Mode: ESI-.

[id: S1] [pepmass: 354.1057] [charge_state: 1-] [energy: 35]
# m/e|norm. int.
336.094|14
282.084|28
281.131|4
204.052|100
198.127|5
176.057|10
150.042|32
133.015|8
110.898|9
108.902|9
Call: Fragment formulas: 336.094 C13H14N5O6-, 282.084 C10H12N5O5-, 204.052 C8H6N5O2-, 150.042 C5H4N5O-. Ion C13H16N5O7-, likely [M-H]- of C13H17N5O7; structure open. Class: Purine nucleosides. Estimated probability 0.97. tR 4.4 min.
Chance of each structure for C13H17N5O7 [M-H]-: CC1(O)Nc2nc3c(ncn3C3OC(CO)C(O)C3O)c(=O)n2C1O (12%); CC(=O)C(O)Nc1nc2c(ncn2C2OC(CO)C(O)C2O)c(=O)[nH]1 (in silico) (6%); CC1(O)C(O)Nc2nc3c(ncn3C3OC(CO)C(O)C3O)c(=O)n21 (3%); not listed (79%)

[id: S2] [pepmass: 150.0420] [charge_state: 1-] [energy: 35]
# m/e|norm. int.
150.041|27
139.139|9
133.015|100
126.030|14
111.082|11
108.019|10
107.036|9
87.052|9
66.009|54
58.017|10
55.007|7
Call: Fragments: 108.019 C4H2N3O-, 107.036 C4H3N4-. [M-H]-, C5H5N5O, Nc1nc2nc[nH]c2c(=O)[nH]1, guanine [level 2]. (Organoheterocyclic compounds > Imidazopyrimidines). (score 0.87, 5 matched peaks). tR 4.1 min.

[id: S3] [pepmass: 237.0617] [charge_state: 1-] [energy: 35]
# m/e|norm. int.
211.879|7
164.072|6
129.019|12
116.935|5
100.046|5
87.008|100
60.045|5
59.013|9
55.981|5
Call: Main product ions: 129.019 C5H5O4-, 87.008 C3H3O3-. Ion formula C8H13O8-; adduct and structure open. Estimated probability 0.99. tR 4.3 min.
Chance of each structure for C8H14O8 [M-H]-: 3-Deoxy-manno-oct-2-ulosonic acid, O=C(O)C1(O)CC(O)C(O)C(C(O)CO)O1 (31%); O=C(O)C(=O)CC(O)C(O)C(O)C(O)CO (25%); not listed (44%)

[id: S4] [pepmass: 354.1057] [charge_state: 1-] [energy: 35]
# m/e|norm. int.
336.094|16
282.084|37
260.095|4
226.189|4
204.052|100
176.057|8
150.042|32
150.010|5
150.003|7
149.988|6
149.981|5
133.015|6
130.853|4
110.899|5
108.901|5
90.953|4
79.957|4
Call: Fragment formulas: 282.084 C10H12N5O5-, 204.052 C8H6N5O2-. Ion C13H16N5O7-, likely [M-H]- of C13H17N5O7; structure open. Class: Purine nucleosides. Estimated probability 0.96. tR 4.2 min.
Chance of each structure for C13H17N5O7 [M-H]-: CC1(O)Nc2nc3c(ncn3C3OC(CO)C(O)C3O)c(=O)n2C1O (12%); CC(=O)C(O)Nc1nc2c(ncn2C2OC(CO)C(O)C2O)c(=O)[nH]1 (in silico) (6%); CC1(O)C(O)Nc2nc3c(ncn3C3OC(CO)C(O)C3O)c(=O)n21 (3%); not listed (79%)

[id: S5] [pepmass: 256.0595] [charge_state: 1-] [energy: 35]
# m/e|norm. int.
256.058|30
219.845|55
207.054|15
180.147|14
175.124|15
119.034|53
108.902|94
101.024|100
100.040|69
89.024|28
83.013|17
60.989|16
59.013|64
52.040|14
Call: Fragment formulas: 101.024 C4H5O3-, 100.040 C4H6NO2-, 59.013 C2H3O2-. Ion C8H15ClNO6-, likely [M+Cl]- of C8H15NO6; structure open. Class: Organooxygen compounds. Estimated probability 0.96. tR 4.3 min.
Chance of each structure for C8H15NO6 [M+Cl]-: N-acetylglucosamine, CC(=O)NC1C(O)OC(CO)C(O)C1O (30%); N-Acetyl-D-Mannosamine, CC(=O)NC(C=O)C(O)C(O)C(O)CO (9%); not listed (61%)

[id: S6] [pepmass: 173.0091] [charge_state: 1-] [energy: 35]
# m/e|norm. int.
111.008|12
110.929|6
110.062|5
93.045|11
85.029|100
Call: Fragment formulas: 111.008 C5H3O3-, 85.029 C4H5O2-. Ion formula C6H5O6-; adduct and structure open. Class: Carboxylic acids and derivatives. Estimated probability 1.00. tR 4.1 min.

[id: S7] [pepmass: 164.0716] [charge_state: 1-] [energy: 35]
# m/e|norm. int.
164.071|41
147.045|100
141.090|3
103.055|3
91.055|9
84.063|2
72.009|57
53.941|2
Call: Peaks explained: 147.045 C9H7O2-, 72.009 C2H2NO2-. C9H11NO2, seen as [M-H]-; assigned to Phenylalanine, NC(Cc1ccccc1)C(=O)O. Class: Carboxylic acids and derivatives. Estimated probability 0.97. tR 4.2 min.
Chance of each structure for C9H11NO2 [M-H]-: Phenylalanine, NC(Cc1ccccc1)C(=O)O (97%); not listed (3%)

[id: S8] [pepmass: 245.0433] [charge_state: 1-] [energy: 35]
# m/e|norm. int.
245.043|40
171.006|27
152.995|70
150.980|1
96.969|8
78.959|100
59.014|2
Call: Fragment formulas: 152.995 C3H6O5P-, 78.959 O3P-. Ion formula C6H14O8P-; adduct and structure open. Estimated probability 1.00. tR 4.3 min.

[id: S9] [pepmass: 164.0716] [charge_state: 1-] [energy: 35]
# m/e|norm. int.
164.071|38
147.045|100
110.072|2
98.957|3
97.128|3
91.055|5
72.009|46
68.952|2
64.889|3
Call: C9H11NO2, seen as [M-H]-; assigned to Phenylalanine, NC(Cc1ccccc1)C(=O)O. Class: Carboxylic acids and derivatives. Estimated probability 0.97. tR 4.1 min.
Chance of each structure for C9H11NO2 [M-H]-: Phenylalanine, NC(Cc1ccccc1)C(=O)O (97%); not listed (3%)

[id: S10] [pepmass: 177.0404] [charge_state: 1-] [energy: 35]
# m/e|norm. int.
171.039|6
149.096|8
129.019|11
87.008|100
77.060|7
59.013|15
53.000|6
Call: Peaks explained: 129.019 C5H5O4-, 87.008 C3H3O3-, 77.060 C3H9O2-, 59.013 C2H3O2-. Ion formula C6H9O6-; adduct and structure open. Estimated probability 0.99. tR 4.3 min.

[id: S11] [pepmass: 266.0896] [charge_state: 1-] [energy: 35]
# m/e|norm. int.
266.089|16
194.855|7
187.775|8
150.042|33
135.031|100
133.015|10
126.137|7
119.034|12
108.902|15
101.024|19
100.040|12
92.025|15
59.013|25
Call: Assigned ions: 150.042 C5H4N5O-, 135.031 C5H3N4O-. Ion formula C10H12N5O4-; adduct and structure open. Class: Purine nucleosides. Estimated probability 1.00. tR 4.1 min.

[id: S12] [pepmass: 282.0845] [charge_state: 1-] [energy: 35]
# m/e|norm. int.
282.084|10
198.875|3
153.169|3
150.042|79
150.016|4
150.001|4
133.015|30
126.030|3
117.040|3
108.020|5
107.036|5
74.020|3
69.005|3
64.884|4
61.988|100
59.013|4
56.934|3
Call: Peaks explained: 150.042 C5H4N5O-, 108.020 C4H2N3O-, 107.036 C4H3N4-. Ion formula C10H12N5O5-; adduct and structure open. Estimated probability 0.99. tR 4.3 min.

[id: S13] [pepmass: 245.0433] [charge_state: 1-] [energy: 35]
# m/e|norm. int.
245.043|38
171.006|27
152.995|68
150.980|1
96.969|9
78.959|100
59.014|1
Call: Fragment formulas: 171.006 C3H8O6P-, 152.995 C3H6O5P-, 96.969 H2O4P-, 78.959 O3P-. Ion formula C6H14O8P-; adduct and structure open. Estimated probability 1.00. tR 4.2 min.

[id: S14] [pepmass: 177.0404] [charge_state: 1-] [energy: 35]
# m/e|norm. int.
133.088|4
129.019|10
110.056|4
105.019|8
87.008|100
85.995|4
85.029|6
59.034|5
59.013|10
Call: Assigned ions: 87.008 C3H3O3-, 59.013 C2H3O2-. Ion formula C6H9O6-; adduct and structure open. Estimated probability 1.00. tR 4.1 min.

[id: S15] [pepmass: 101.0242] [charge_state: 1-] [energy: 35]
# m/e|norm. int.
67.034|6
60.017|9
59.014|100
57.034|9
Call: Assigned ions: 59.014 C2H3O2-, 57.034 C3H5O-. Ion formula C4H5O3-; adduct and structure open. Estimated probability 0.97. tR 4.2 min.

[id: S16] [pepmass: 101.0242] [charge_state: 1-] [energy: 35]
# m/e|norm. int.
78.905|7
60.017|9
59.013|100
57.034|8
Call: Main product ions: 59.013 C2H3O2-, 57.034 C3H5O-. Ion formula C4H5O3-; adduct and structure open. Estimated probability 0.97. tR 4.2 min.

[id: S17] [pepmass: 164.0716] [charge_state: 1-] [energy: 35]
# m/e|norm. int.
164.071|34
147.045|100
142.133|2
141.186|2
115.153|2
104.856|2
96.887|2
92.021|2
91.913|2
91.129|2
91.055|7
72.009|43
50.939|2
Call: Main product ions: 147.045 C9H7O2-, 91.055 C7H7-, 72.009 C2H2NO2-. C9H11NO2, seen as [M-H]-; assigned to Phenylalanine, NC(Cc1ccccc1)C(=O)O. Class: Carboxylic acids and derivatives. Estimated probability 0.96. tR 4.3 min.
Chance of each structure for C9H11NO2 [M-H]-: Phenylalanine, NC(Cc1ccccc1)C(=O)O (96%); not listed (4%)

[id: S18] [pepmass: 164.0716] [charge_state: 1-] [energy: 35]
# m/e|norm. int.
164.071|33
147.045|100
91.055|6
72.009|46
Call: Fragments: 147.045 C9H7O2-, 91.055 C7H7-, 72.009 C2H2NO2-. C9H11NO2, seen as [M-H]-; assigned to Phenylalanine, NC(Cc1ccccc1)C(=O)O. Class: Carboxylic acids and derivatives. Estimated probability 0.97. tR 4.3 min.
Chance of each structure for C9H11NO2 [M-H]-: Phenylalanine, NC(Cc1ccccc1)C(=O)O (97%); not listed (3%)

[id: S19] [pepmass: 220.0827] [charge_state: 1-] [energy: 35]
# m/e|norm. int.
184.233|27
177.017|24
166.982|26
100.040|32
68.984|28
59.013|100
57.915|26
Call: Ion C8H14NO6-, likely [M-H]- of C8H15NO6; structure open. Estimated probability 0.95. tR 4.3 min.
Chance of each structure for C8H15NO6 [M-H]-: N-acetylglucosamine, CC(=O)NC1C(O)OC(CO)C(O)C1O (26%); not listed (74%)

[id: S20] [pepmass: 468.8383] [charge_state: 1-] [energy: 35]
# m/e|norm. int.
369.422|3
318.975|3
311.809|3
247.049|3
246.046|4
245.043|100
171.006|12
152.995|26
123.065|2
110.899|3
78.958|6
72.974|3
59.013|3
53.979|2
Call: Unassigned. tR 4.3 min.

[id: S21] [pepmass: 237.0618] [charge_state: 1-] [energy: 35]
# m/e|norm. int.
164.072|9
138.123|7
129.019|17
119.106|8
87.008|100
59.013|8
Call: Main product ions: 129.019 C5H5O4-, 87.008 C3H3O3-, 59.013 C2H3O2-. Ion formula C8H13O8-; adduct and structure open. Estimated probability 0.99. tR 4.2 min.
Chance of each structure for C8H14O8 [M-H]-: 3-Deoxy-manno-oct-2-ulosonic acid, O=C(O)C1(O)CC(O)C(O)C(C(O)CO)O1 (31%); O=C(O)C(=O)CC(O)C(O)C(O)C(O)CO (25%); not listed (44%)

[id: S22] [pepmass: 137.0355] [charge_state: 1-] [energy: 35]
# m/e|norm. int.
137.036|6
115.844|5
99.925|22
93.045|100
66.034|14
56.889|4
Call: Fragments: 93.045 C5H5N2-, 66.034 C4H4N-. Ion C6H5N2O2-, likely [M-H]- of C6H6N2O2; structure open. Estimated probability 0.92. tR 4.1 min.
Chance of each structure for C6H6N2O2 [M-H]-: Urocanic acid, O=C(O)C=Cc1cnc[nH]1 (26%); not listed (74%)

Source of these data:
Organism or sample type: Vibrio cholerae
MS platform: Thermo Fusion Orbitrap
Study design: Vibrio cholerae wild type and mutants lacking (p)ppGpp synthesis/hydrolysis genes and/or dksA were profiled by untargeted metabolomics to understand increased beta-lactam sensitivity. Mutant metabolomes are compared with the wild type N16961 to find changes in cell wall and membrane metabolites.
Strain: N16961 background
Method: hilic neg
Material: bacterial cells
This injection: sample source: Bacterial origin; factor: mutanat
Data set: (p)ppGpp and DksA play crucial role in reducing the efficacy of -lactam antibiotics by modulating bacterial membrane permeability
